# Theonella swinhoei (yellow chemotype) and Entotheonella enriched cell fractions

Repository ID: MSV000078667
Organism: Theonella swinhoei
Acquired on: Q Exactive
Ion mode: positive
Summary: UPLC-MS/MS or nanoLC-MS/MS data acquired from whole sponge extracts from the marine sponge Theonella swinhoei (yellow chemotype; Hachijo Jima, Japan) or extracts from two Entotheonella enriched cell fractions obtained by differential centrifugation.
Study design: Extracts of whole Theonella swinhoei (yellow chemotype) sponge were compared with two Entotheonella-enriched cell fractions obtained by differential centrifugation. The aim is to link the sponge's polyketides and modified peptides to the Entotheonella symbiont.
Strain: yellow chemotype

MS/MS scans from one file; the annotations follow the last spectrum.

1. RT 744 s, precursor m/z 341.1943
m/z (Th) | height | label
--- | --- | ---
57.070 | 0.07 | C4H9+
71.049 | 0.30 | C4H7O+
73.047 | 0.18 | 
81.070 | 0.04 | C6H9+
83.049 | 0.26 | C5H7O+
91.057 | 0.73 | 
92.044 | 0.04 | 
95.015 | 0.05 | 
101.059 | 0.39 | C5H9O2+
107.049 | 0.86 | C7H7O+
119.070 | 0.21 | C5H11O3+
130.173 | 0.04 | 
149.059 | 1.00 | C9H9O2+
150.062 | 0.05 | 
150.981 | 0.04 | 
159.079 | 0.05 | C11H11O+
161.080 | 0.06 | C7H13O4+
163.111 | 0.62 | C11H15O+
164.115 | 0.05 | 
265.026 | 0.04 | 
267.120 | 0.90 | C14H19O5+ loss of C4H10O
268.124 | 0.08 | 
268.974 | 0.05 | 
285.006 | 0.08 | 
323.180 | 0.05 | 
2. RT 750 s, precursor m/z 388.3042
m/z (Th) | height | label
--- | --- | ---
52.068 | 0.03 | 
57.070 | 0.27 | C4H9+
71.086 | 0.29 | C5H11+
83.049 | 0.03 | 
89.059 | 0.17 | 
92.037 | 0.15 | 
101.059 | 0.60 | C5H9O2+
104.070 | 0.18 | C4H10NO2+
111.043 | 0.61 | C6H7O2+
112.905 | 0.03 | 
129.054 | 1.00 | C6H9O3+
130.057 | 0.03 | 
143.069 | 0.03 | 
147.064 | 0.64 | C6H11O4+
148.067 | 0.05 | 
149.022 | 0.06 | 
3. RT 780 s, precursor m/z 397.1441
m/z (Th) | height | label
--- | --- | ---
59.050 | 0.09 | C3H7O+
73.890 | 0.05 | 
87.044 | 0.21 | C4H7O2+
101.059 | 0.55 | C5H9O2+
107.966 | 0.08 | 
161.004 | 0.06 | 
225.089 | 0.25 | C15H13O2+
277.067 | 0.06 | C18H13OS+
325.123 | 1.00 | C20H21O2S+ loss of C3H4O2
326.127 | 0.07 | 
397.144 | 0.33 | precursor
4. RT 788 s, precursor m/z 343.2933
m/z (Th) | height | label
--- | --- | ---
89.060 | 0.07 | 
91.057 | 0.11 | 
98.984 | 0.03 | 
133.085 | 0.03 | 
183.173 | 0.03 | 
240.230 | 1.00 | C15H30NO+
241.234 | 0.19 | 
5. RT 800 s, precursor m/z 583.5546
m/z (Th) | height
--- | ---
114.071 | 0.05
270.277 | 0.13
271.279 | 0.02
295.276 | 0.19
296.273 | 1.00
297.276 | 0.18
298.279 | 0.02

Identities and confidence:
1 (341.1943): Likely formula C18H28O6 ([M+H]+, ion C18H29O6+). Likely class: Benzene and substituted derivatives.
Structure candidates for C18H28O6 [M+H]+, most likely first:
CC(C)(C)c1cc(CCC(=O)OCC(CO)(CO)CO)ccc1O (in silico) 21%
other 79%
2 (388.3042): Composition C21H42NO5+; not identified further.
3 (397.1441): Level 4: C23H24O4S | [M+H]+.
4 (343.2933): C19H39N2O3, [M]+: Lauramidopropyl betaine or an isomer (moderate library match). CCCCCCCCCCCC(=O)NCCC[N+](C)(C)CC(=O)O Branching and double-bond position are not determined by this spectrum. Belongs to Carboxylic acids and derivatives.
5 (583.5546): No annotation.
